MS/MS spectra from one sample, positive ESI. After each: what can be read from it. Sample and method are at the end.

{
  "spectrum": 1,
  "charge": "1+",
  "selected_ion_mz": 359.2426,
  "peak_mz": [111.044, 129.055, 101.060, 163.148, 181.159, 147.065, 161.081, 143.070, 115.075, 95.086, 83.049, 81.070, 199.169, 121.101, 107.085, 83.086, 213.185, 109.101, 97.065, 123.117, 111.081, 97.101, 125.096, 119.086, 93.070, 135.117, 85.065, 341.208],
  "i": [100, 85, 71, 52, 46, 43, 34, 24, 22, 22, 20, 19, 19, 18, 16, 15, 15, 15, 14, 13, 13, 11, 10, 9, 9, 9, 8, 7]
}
Main product ions: 129.055 C6H9O3+, 111.044 C6H7O2+, 101.060 C5H9O2+. Likely formula C19H34O6 ([M+H]+, ion C19H35O6+). Class: Fatty Acyls. Eluted at 620 s.

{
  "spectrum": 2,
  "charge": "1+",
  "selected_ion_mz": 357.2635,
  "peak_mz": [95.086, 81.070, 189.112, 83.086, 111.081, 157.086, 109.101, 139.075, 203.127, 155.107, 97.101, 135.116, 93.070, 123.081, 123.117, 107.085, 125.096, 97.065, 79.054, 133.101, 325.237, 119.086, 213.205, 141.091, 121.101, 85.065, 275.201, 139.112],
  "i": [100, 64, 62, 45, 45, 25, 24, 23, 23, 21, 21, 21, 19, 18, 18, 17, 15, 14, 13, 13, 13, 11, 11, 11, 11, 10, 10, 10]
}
Assigned ions: 189.112 C9H17O4+, 95.086 C7H11+, 83.086 C6H11+, 81.070 C6H9+. Ion C20H37O5+; neutral C20H36O5, RDBE 3; structure open. Eluted at 655 s.

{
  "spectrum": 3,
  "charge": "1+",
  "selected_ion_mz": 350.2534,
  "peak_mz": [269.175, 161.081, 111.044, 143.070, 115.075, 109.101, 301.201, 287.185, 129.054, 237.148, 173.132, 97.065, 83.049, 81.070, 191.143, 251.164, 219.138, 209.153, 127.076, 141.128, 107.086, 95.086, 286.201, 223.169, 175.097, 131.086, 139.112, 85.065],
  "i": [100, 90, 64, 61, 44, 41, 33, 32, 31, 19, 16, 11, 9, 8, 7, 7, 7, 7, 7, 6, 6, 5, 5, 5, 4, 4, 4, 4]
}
Main product ions: 269.175 C15H25O4+, 161.081 C7H13O4+. Likely formula C17H32O6 ([M+NH4]+, ion C17H36NO6+). Eluted at 607 s.

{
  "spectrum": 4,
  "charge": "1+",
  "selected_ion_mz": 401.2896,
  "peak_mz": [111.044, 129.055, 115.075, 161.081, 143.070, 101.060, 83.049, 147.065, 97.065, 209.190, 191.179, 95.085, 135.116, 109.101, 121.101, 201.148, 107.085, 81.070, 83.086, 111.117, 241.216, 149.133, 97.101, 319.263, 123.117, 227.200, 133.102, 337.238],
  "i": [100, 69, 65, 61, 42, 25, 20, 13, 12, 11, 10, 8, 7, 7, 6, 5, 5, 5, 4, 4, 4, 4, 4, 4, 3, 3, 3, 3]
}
Fragments: 161.081 C7H13O4+, 143.070 C7H11O3+, 129.055 C6H9O3+, 115.075 C6H11O2+, 111.044 C6H7O2+, 101.060 C5H9O2+. Likely formula C22H40O6 ([M+H]+, ion C22H41O6+). Class: Fatty Acyls. Eluted at 667 s.

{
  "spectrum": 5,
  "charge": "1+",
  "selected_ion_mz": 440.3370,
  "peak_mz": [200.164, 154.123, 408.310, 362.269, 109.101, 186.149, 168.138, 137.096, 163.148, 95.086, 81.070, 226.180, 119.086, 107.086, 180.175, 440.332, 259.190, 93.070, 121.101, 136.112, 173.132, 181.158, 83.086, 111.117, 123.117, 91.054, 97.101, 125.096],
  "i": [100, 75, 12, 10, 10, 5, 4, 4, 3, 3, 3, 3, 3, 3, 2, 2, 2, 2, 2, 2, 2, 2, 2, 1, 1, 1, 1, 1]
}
Assigned ions: 408.310 C24H42NO4+, 362.269 C22H36NO3+, 200.164 C11H22NO2+, 186.149 C10H20NO2+, 154.123 C9H16NO+, 109.101 C8H13+. Composition C25H46NO5+; not identified further. Eluted at 647 s.

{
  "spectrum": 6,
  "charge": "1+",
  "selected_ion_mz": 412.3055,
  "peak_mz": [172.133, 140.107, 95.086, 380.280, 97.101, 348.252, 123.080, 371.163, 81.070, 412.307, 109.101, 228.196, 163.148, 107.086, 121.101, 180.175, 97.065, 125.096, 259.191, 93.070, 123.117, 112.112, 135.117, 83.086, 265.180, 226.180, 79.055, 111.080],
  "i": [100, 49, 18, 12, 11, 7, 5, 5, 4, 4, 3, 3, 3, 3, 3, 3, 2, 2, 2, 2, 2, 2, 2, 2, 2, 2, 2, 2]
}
Fragment formulas: 172.133 C9H18NO2+, 140.107 C8H14NO+. Likely formula C23H41NO5 ([M+H]+, ion C23H42NO5+). Eluted at 629 s.

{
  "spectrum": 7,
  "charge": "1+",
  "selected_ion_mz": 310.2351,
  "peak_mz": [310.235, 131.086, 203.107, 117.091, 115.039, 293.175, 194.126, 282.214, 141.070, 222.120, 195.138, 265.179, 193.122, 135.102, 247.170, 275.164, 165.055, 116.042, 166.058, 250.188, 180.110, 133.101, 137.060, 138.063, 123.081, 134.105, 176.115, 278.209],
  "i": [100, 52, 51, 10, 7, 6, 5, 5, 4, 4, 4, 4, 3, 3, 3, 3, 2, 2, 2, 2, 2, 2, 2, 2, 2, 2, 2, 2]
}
Likely formula C16H33NO3 ([M+Na]+, ion C16H33NNaO3+). Class: Fatty Acyls. Another ion of the same compound would help confirm this. Eluted at 591 s.

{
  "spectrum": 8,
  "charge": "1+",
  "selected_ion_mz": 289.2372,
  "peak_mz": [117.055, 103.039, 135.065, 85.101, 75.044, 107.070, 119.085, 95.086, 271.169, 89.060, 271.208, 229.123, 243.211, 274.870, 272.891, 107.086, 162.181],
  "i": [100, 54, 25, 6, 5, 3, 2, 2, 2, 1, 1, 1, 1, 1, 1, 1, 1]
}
Likely formula C16H32O4 ([M+H]+, ion C16H33O4+). Eluted at 664 s.

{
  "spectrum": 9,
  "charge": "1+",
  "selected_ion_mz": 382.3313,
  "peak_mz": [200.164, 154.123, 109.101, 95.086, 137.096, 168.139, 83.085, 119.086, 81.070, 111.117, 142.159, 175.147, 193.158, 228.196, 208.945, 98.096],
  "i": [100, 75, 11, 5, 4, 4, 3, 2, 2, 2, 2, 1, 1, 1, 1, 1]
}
Assigned ions: 200.164 C11H22NO2+, 154.123 C9H16NO+, 109.101 C8H13+, 95.086 C7H11+. Likely formula C23H43NO3 ([M+H]+, ion C23H44NO3+). Eluted at 676 s.

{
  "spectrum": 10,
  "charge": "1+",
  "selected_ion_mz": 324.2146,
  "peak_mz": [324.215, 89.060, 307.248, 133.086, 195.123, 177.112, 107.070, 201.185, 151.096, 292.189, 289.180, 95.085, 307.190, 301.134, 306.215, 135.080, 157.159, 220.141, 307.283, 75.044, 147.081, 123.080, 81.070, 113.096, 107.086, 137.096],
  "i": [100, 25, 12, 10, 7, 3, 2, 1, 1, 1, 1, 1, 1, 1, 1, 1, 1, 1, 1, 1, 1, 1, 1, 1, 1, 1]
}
Composition C16H31NNaO4+; not identified further. Another ion of the same compound would help confirm this. Eluted at 576 s.

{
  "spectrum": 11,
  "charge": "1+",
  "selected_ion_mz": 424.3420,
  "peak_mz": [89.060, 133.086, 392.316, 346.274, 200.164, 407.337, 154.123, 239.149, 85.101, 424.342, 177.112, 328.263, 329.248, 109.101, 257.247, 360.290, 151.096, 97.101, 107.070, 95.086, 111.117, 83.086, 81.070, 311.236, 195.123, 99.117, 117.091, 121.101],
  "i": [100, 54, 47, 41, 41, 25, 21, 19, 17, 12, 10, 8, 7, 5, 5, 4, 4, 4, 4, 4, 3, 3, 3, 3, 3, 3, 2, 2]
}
Assigned ions: 392.316 C24H42NO3+, 346.274 C22H36NO2+, 200.164 C11H22NO2+. Composition C25H46NO4+; not identified further. Eluted at 655 s.

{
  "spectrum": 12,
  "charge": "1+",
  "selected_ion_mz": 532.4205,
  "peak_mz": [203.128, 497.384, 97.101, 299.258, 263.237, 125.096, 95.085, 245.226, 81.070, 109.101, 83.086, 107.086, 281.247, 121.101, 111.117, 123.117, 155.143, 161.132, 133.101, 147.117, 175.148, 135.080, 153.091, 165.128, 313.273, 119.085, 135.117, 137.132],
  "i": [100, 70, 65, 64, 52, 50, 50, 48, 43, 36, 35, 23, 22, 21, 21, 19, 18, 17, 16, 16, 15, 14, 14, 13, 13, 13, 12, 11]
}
Assigned ions: 497.384 C29H53O6+, 299.258 C18H35O3+, 263.237 C18H31O+, 203.128 C10H19O4+, 125.096 C8H13O+, 97.101 C7H13+. Likely formula C29H54O7 ([M+NH4]+, ion C29H58NO7+). Class: Fatty Acyls. Eluted at 680 s.

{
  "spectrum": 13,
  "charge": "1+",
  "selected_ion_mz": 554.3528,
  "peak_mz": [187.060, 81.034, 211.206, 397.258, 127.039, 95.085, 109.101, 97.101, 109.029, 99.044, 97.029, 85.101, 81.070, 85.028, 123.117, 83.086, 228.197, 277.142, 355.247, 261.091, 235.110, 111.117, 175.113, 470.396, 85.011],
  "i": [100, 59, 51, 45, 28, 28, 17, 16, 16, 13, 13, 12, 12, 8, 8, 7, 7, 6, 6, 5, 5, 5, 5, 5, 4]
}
Likely formula C26H48O11 ([M+NH4]+, ion C26H52NO11+). Class: Saccharolipids. Eluted at 621 s.

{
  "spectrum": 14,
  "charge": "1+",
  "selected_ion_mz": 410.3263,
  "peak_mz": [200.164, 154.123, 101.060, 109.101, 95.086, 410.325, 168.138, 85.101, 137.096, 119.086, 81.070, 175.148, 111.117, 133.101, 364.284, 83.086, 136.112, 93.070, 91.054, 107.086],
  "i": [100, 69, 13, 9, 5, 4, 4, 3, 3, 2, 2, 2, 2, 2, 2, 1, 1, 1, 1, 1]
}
Peaks explained: 200.164 C11H22NO2+, 154.123 C9H16NO+, 101.060 C5H9O2+. Composition C24H44NO4+; not identified further. Eluted at 656 s.

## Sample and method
Source given for the study: environmental samples
Acquired on: Q Exactive
Material: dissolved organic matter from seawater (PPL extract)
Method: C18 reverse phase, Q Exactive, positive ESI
Extract: solid phase extraction (PPL), methanol
Title: Lab ETNP 2017 and 2018
